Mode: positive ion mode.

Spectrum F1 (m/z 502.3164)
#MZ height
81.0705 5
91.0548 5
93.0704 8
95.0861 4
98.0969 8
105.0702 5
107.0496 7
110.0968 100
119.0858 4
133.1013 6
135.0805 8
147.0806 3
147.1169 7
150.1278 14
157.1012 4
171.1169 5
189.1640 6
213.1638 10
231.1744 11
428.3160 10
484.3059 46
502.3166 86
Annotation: Ion formula C29H44NO6+; adduct and structure open. (p = 0.99). Retention 8.7 min.
Annotated peaks: 502.3166 C29H44NO6+ (precursor); 484.3059 C29H42NO5+ (loss of H2O); 428.3160 C27H42NO3+ (loss of C2H2O3); 231.1744 C16H23O+; 213.1638 C16H21+; 189.1640 C14H21+; 171.1169 C13H15+; 150.1278 C10H16N+; 147.1169 C11H15+; 135.0805 C9H11O+; 133.1013 C10H13+; 119.0858 C9H11+; 110.0968 C7H12N+; 107.0496 C7H7O+; 105.0702 C8H9+; 98.0969 C6H12N+; 95.0861 C7H11+; 93.0704 C7H9+; 91.0548 C7H7+; 81.0705 C6H9+

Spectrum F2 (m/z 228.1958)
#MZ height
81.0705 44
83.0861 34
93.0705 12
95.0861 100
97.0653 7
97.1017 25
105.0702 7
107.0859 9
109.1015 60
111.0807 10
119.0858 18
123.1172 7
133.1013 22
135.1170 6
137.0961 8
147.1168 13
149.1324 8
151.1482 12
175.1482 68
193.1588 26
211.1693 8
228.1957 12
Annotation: Ion formula C13H26NO2+; adduct and structure open. Class: Fatty Acyls. (p = 1.00). Retention 8.3 min.
Annotated peaks: 228.1957 C13H26NO2+ (precursor); 211.1693 C13H23O2+ (loss of NH3); 193.1588 C13H21O+ (loss of H2O + NH3); 175.1482 C13H19+ (loss of 2 H2O + NH3); 151.1482 C11H19+ (loss of C2H7NO2); 149.1324 C11H17+ (loss of C2H9NO2); 147.1168 C11H15+ (loss of C2H11NO2); 135.1170 C10H15+ (loss of C3H11NO2); 133.1013 C10H13+ (loss of C3H13NO2); 123.1172 C9H15+; 119.0858 C9H11+; 111.0807 C7H11O+; 109.1015 C8H13+; 107.0859 C8H11+; 105.0702 C8H9+; 97.1017 C7H13+; 97.0653 C6H9O+; 95.0861 C7H11+; 93.0705 C7H9+; 83.0861 C6H11+; 81.0705 C6H9+

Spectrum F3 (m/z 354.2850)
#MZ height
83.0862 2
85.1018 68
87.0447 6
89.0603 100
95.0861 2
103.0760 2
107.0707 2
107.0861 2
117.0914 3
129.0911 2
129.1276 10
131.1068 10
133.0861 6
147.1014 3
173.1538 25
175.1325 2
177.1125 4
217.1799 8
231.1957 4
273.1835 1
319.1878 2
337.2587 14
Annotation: C17H40NO6+; most likely C17H36O6 as [M+NH4]+. No structure assigned. Class: Organooxygen compounds. (p = 0.99). Retention 8.5 min.
Annotated peaks: 337.2587 C17H37O6+ (loss of NH3); 177.1125 C8H17O4+; 173.1538 C10H21O2+; 133.0861 C6H13O3+; 131.1068 C7H15O2+; 129.1276 C8H17O+; 89.0603 C4H9O2+; 87.0447 C4H7O2+; 85.1018 C6H13+

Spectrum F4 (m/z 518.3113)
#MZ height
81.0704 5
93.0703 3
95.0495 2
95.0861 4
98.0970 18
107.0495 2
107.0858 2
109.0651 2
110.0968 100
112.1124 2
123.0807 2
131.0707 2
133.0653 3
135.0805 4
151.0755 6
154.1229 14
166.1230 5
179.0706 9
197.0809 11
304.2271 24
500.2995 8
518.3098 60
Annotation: Ion formula probably C29H44NO7+. (p = 0.77). Retention 7.9 min.
Annotated peaks: 518.3098 C29H44NO7+ (precursor); 304.2271 C19H30NO2+; 197.0809 C10H13O4+; 179.0706 C10H11O3+; 166.1230 C10H16NO+; 154.1229 C9H16NO+; 151.0755 C9H11O2+; 135.0805 C9H11O+; 110.0968 C7H12N+; 98.0970 C6H12N+; 81.0704 C6H9+

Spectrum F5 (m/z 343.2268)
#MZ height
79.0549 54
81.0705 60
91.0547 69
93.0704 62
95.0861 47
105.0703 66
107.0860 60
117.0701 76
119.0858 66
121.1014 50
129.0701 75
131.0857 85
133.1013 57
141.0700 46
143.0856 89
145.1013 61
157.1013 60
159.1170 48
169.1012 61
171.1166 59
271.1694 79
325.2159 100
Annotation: Ion formula C22H31O3+; adduct and structure open. (p = 1.00). Retention 8.3 min.
Annotated peaks: 325.2159 C22H29O2+ (loss of H2O); 271.1694 C18H23O2+ (loss of C4H8O); 171.1166 C13H15+; 169.1012 C13H13+; 159.1170 C12H15+; 157.1013 C12H13+; 145.1013 C11H13+; 143.0856 C11H11+; 141.0700 C11H9+; 133.1013 C10H13+; 131.0857 C10H11+; 129.0701 C10H9+; 121.1014 C9H13+; 119.0858 C9H11+; 117.0701 C9H9+; 107.0860 C8H11+; 105.0703 C8H9+; 95.0861 C7H11+; 93.0704 C7H9+; 91.0547 C7H7+; 81.0705 C6H9+; 79.0549 C6H7+

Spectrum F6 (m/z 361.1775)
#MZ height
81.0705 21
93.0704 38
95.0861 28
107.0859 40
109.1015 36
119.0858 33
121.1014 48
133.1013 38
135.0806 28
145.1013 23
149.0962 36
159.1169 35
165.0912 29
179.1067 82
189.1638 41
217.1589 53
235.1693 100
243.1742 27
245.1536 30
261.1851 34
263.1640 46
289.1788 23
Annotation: Ion formula C19H30KO4+; adduct and structure open. Another ion of the same compound would help confirm this. (p = 0.91). Retention 8.4 min.
Annotated peaks: 263.1640 C16H23O3+ (loss of C3H7KO); 261.1851 C17H25O2+ (loss of C2H5KO2); 245.1536 C16H21O2+; 243.1742 C17H23O+; 235.1693 C15H23O2+; 217.1589 C15H21O+; 189.1638 C14H21+; 179.1067 C11H15O2+; 165.0912 C10H13O2+; 159.1169 C12H15+; 149.0962 C10H13O+; 145.1013 C11H13+; 135.0806 C9H11O+; 133.1013 C10H13+; 121.1014 C9H13+; 119.0858 C9H11+; 109.1015 C8H13+; 107.0859 C8H11+; 95.0861 C7H11+; 93.0704 C7H9+; 81.0705 C6H9+

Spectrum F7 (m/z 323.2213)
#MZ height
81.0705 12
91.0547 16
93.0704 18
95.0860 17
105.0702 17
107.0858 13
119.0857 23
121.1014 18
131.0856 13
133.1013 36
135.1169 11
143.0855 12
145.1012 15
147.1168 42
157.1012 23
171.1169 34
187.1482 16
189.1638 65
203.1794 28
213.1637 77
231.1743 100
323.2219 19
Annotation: Ion formula C19H31O4+; adduct and structure open. (p = 1.00). Retention 8.7 min.
Annotated peaks: 323.2219 C19H31O4+ (precursor); 231.1743 C16H23O+ (loss of C3H8O3); 213.1637 C16H21+; 203.1794 C15H23+; 189.1638 C14H21+; 187.1482 C14H19+; 171.1169 C13H15+; 157.1012 C12H13+; 147.1168 C11H15+; 145.1012 C11H13+; 143.0855 C11H11+; 135.1169 C10H15+; 133.1013 C10H13+; 131.0856 C10H11+; 121.1014 C9H13+; 119.0857 C9H11+; 107.0858 C8H11+; 105.0702 C8H9+; 95.0860 C7H11+; 93.0704 C7H9+; 91.0547 C7H7+; 81.0705 C6H9+

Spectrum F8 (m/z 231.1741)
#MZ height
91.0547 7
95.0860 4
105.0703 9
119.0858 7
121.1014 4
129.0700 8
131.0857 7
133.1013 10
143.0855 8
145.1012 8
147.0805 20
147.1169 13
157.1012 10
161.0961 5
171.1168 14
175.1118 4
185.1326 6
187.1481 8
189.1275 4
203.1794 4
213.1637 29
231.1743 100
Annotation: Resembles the [M+H-2H2O]+ spectrum of 5-hydroxyculmorin (CC1(C)C(O)CCC2(C)C3C(O)CC2(C)C(O)C31, m/z 219.1743); the precursor differs by +C. Ion formula C16H23O+. Treat the relationship as a lead only. Retention 8.6 min.
Annotated peaks: 231.1743 C16H23O+ (precursor); 213.1637 C16H21+ (loss of H2O); 203.1794 C15H23+ (loss of CO); 189.1275 C13H17O+ (loss of C3H6); 187.1481 C14H19+ (loss of C2H4O); 185.1326 C14H17+ (loss of C2H6O); 175.1118 C12H15O+ (loss of C4H8); 171.1168 C13H15+ (loss of C3H8O); 161.0961 C11H13O+ (loss of C5H10); 157.1012 C12H13+ (loss of C4H10O); 147.1169 C11H15+ (loss of C5H8O); 147.0805 C10H11O+ (loss of C6H12); 145.1012 C11H13+ (loss of C5H10O); 143.0855 C11H11+ (loss of C5H12O); 133.1013 C10H13+ (loss of C6H10O); 131.0857 C10H11+; 121.1014 C9H13+; 119.0858 C9H11+; 105.0703 C8H9+; 95.0860 C7H11+; 91.0547 C7H7+

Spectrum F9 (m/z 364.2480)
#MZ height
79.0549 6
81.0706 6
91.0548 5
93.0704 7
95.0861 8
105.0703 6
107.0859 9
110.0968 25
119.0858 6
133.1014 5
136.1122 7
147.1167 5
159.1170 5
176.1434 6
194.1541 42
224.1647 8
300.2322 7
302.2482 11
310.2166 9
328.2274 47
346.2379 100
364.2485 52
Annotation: Ion formula C21H34NO4+; adduct and structure open. (p = 1.00). Retention 8.0 min.
Annotated peaks: 364.2485 C21H34NO4+ (precursor); 346.2379 C21H32NO3+ (loss of H2O); 328.2274 C21H30NO2+ (loss of 2 H2O); 310.2166 C21H28NO+ (loss of 3 H2O); 302.2482 C20H32NO+ (loss of CH2O3); 300.2322 C20H30NO+ (loss of CH2O2 + H2O); 224.1647 C13H22NO2+; 194.1541 C12H20NO+; 176.1434 C12H18N+; 159.1170 C12H15+; 147.1167 C11H15+; 136.1122 C9H14N+; 133.1014 C10H13+; 119.0858 C9H11+; 110.0968 C7H12N+; 107.0859 C8H11+; 105.0703 C8H9+; 95.0861 C7H11+; 93.0704 C7H9+; 91.0548 C7H7+; 81.0706 C6H9+; 79.0549 C6H7+

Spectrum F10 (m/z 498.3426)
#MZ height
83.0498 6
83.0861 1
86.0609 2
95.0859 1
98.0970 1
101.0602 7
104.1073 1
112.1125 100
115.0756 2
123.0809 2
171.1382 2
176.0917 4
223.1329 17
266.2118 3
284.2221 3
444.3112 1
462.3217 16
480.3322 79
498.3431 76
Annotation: C27H48NO7+; most likely C27H47NO7 as [M+H]+. No structure assigned. Class: Steroids and steroid derivatives. (p = 0.75). Retention 8.7 min.
Annotated peaks: 498.3431 C27H48NO7+ (precursor); 480.3322 C27H46NO6+ (loss of H2O); 462.3217 C27H44NO5+ (loss of 2 H2O); 223.1329 C13H19O3+; 176.0917 C7H14NO4+; 112.1125 C7H14N+; 101.0602 C5H9O2+; 83.0498 C5H7O+

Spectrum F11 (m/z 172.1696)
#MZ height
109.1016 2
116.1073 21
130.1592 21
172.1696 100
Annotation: C10H22NO+; most likely C10H21NO as [M+H]+. No structure assigned. Class: Carboxylic acids and derivatives. (p = 0.98). Retention 8.4 min.
Annotated peaks: 172.1696 C10H22NO+ (precursor); 130.1592 C8H20N+ (loss of C2H2O); 116.1073 C6H14NO+ (loss of C4H8); 109.1016 C8H13+ (loss of C2H9NO)
Chance of each structure for C10H21NO [M+H]+: N,N-Dibutylacetamide, CCCCN(CCCC)C(C)=O 17%; something else 83%

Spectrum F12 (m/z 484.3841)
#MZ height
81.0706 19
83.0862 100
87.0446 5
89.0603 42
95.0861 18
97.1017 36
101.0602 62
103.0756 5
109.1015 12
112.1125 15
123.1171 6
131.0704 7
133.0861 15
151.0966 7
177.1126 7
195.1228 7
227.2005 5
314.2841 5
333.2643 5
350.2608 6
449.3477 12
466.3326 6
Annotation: C24H54NO8+; most likely C24H50O8 as [M+NH4]+. No structure assigned. (p = 0.90). Retention 8.7 min.
Annotated peaks: 449.3477 C24H49O7+ (loss of H2O + NH3); 227.2005 C14H27O2+; 195.1228 C8H19O5+; 177.1126 C8H17O4+; 151.0966 C6H15O4+; 133.0861 C6H13O3+; 131.0704 C6H11O3+; 123.1171 C9H15+; 109.1015 C8H13+; 103.0756 C5H11O2+; 101.0602 C5H9O2+; 97.1017 C7H13+; 95.0861 C7H11+; 89.0603 C4H9O2+; 87.0446 C4H7O2+; 83.0862 C6H11+; 81.0706 C6H9+
Chance of each structure for C24H50O8 [M+NH4]+: OCCCCCCCCCCCCOCCOCCOCCOCCOCCOCCO 37%; CCCCCCCCCCC(O)COCCOCCOCCOCCOCCOCCO 4%; something else 59%

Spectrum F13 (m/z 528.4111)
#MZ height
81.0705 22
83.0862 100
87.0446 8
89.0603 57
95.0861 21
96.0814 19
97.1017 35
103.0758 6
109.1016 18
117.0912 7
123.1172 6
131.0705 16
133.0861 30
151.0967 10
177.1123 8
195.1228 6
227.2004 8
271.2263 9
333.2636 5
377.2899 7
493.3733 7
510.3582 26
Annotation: C26H58NO9+; most likely C26H54O9 as [M+NH4]+. No structure assigned. (p = 0.95). Retention 8.6 min.
Annotated peaks: 493.3733 C26H53O8+ (loss of H2O + NH3); 227.2004 C14H27O2+; 195.1228 C8H19O5+; 177.1123 C8H17O4+; 151.0967 C6H15O4+; 133.0861 C6H13O3+; 131.0705 C6H11O3+; 123.1172 C9H15+; 117.0912 C6H13O2+; 109.1016 C8H13+; 103.0758 C5H11O2+; 97.1017 C7H13+; 95.0861 C7H11+; 89.0603 C4H9O2+; 87.0446 C4H7O2+; 83.0862 C6H11+; 81.0705 C6H9+

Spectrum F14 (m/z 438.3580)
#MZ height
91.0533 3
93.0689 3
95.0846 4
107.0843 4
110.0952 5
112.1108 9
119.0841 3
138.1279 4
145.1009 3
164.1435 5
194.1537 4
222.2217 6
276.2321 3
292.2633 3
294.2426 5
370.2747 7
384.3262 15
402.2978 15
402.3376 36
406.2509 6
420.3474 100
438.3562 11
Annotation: C26H48NO4+; most likely C26H47NO4 as [M+H]+. No structure assigned. (p = 0.97). Retention 8.5 min.
Annotated peaks: 438.3562 C26H48NO4+ (precursor); 420.3474 C26H46NO3+ (loss of H2O); 402.3376 C26H44NO2+ (loss of 2 H2O); 384.3262 C26H42NO+ (loss of 3 H2O); 294.2426 C18H32NO2+; 222.2217 C15H28N+; 194.1537 C12H20NO+; 164.1435 C11H18N+
Chance of each structure for C26H47NO4 [M+H]+: CCCCCC(O)C=CC=C(CCCO)CCCCC1NC(C)CCCC1CC(=O)O (in silico) 10%; CCCCCC(O)C=CC=C(CCCCC1NC(C)CCCC1CC=O)CC(O)CO (in silico) 3%; something else 87%

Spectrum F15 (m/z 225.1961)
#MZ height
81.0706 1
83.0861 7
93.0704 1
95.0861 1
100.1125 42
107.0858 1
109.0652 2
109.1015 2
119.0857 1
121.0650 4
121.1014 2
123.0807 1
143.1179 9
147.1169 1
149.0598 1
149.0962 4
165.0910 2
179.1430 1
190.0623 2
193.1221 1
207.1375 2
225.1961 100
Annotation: Best structure, with high confidence: Dicyclohexylurea, O=C(NC1CCCCC1)NC1CCCCC1 (C13H24N2O, [M+H]+). Class: Organic carbonic acids and derivatives. (p = 0.92). Retention 8.4 min.
Annotated peaks: 225.1961 C13H25N2O+ (precursor); 143.1179 C7H15N2O+ (*NC(=O)NC1CCCCC1); 121.0650 C8H9O+; 109.1015 C8H13+; 100.1125 C6H14N+ (*NC1CCCCC1); 83.0861 C6H11+ (*C1CCCCC1)
Chance of each structure for C13H24N2O [M+H]+: Dicyclohexylurea, O=C(NC1CCCCC1)NC1CCCCC1 92%; something else 8%

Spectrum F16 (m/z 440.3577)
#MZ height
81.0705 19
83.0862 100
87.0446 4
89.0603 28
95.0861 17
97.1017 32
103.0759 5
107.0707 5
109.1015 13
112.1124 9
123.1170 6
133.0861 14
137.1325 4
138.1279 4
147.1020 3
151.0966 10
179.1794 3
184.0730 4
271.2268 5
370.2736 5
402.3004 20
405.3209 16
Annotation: C22H50NO7+; most likely C22H46O7 as [M+NH4]+. No structure assigned. (p = 0.97). Retention 8.7 min.
Annotated peaks: 405.3209 C22H45O6+ (loss of H2O + NH3); 151.0966 C6H15O4+; 133.0861 C6H13O3+; 123.1170 C9H15+; 109.1015 C8H13+; 107.0707 C4H11O3+; 103.0759 C5H11O2+; 97.1017 C7H13+; 95.0861 C7H11+; 89.0603 C4H9O2+; 87.0446 C4H7O2+; 83.0862 C6H11+; 81.0705 C6H9+
Chance of each structure for C22H46O7 [M+NH4]+: OCCCCCCCCCCCCOCCOCCOCCOCCOCCO 11%; something else 89%

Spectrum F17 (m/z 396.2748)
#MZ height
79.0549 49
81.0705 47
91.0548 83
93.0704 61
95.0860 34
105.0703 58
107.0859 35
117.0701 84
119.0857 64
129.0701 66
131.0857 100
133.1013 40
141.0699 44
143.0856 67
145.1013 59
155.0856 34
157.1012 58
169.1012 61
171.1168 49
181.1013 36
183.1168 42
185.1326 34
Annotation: Ion formula C22H38NO5+; adduct and structure open. (p = 1.00). Retention 8.4 min.
Annotated peaks: 185.1326 C14H17+; 183.1168 C14H15+; 181.1013 C14H13+; 171.1168 C13H15+; 169.1012 C13H13+; 157.1012 C12H13+; 155.0856 C12H11+; 145.1013 C11H13+; 143.0856 C11H11+; 141.0699 C11H9+; 133.1013 C10H13+; 131.0857 C10H11+; 129.0701 C10H9+; 119.0857 C9H11+; 117.0701 C9H9+; 107.0859 C8H11+; 105.0703 C8H9+; 95.0860 C7H11+; 93.0704 C7H9+; 91.0548 C7H7+; 81.0705 C6H9+; 79.0549 C6H7+

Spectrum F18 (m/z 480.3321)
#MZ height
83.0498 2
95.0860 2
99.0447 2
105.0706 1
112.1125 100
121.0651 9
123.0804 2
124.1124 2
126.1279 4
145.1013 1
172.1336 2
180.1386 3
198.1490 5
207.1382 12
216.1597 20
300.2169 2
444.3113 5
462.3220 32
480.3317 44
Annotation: Ion formula C27H46NO6+; adduct and structure open. Class: Steroids and steroid derivatives. (p = 0.95). Retention 8.5 min.
Annotated peaks: 480.3317 C27H46NO6+ (precursor); 462.3220 C27H44NO5+ (loss of H2O); 444.3113 C27H42NO4+ (loss of 2 H2O); 216.1597 C11H22NO3+; 207.1382 C13H19O2+; 198.1490 C11H20NO2+; 126.1279 C8H16N+; 121.0651 C8H9O+; 112.1125 C7H14N+

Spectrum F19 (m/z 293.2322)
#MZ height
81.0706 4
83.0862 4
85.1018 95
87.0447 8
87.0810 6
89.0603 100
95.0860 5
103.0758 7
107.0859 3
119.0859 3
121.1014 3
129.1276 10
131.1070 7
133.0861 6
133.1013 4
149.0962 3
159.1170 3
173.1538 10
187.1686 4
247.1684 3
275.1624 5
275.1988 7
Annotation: C15H33O5+; most likely C15H32O5 as [M+H]+. No structure assigned. Class: Organooxygen compounds. (p = 0.99). Retention 8.5 min.
Annotated peaks: 173.1538 C10H21O2+; 133.0861 C6H13O3+; 131.1070 C7H15O2+; 129.1276 C8H17O+; 103.0758 C5H11O2+; 95.0860 C7H11+; 89.0603 C4H9O2+; 87.0810 C5H11O+; 87.0447 C4H7O2+; 85.1018 C6H13+; 83.0862 C6H11+; 81.0706 C6H9+

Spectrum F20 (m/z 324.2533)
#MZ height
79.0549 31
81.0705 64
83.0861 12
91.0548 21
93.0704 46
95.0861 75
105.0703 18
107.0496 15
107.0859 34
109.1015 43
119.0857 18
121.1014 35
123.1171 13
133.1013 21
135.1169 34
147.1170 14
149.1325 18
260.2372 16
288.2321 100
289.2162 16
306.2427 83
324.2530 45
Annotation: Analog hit: rosiptor | C=C1CCC2C(CN)C(C3(C)CCC(O)CC3CO)CCC12C | [M+H]+ | delta +1.9793 | +O -CH2. Ion C19H34NO3+, neutral C19H33NO3. The link is tentative. Retention 8.1 min.
Annotated peaks: 324.2530 C19H34NO3+ (precursor); 306.2427 C19H32NO2+ (loss of H2O); 289.2162 C19H29O2+ (loss of H2O + NH3); 288.2321 C19H30NO+ (loss of 2 H2O); 149.1325 C11H17+; 147.1170 C11H15+; 135.1169 C10H15+; 133.1013 C10H13+; 123.1171 C9H15+; 121.1014 C9H13+; 119.0857 C9H11+; 109.1015 C8H13+; 107.0859 C8H11+; 107.0496 C7H7O+; 105.0703 C8H9+; 95.0861 C7H11+; 93.0704 C7H9+; 91.0548 C7H7+; 83.0861 C6H11+; 81.0705 C6H9+; 79.0549 C6H7+

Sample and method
Source given for the study: environmental samples
MS platform: Q Exactive
Preparation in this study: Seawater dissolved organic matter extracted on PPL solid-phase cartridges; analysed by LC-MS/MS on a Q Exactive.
Extract: PPL solid phase extraction
Material: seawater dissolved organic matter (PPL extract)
Setting: coastal survey (SMART)
Study: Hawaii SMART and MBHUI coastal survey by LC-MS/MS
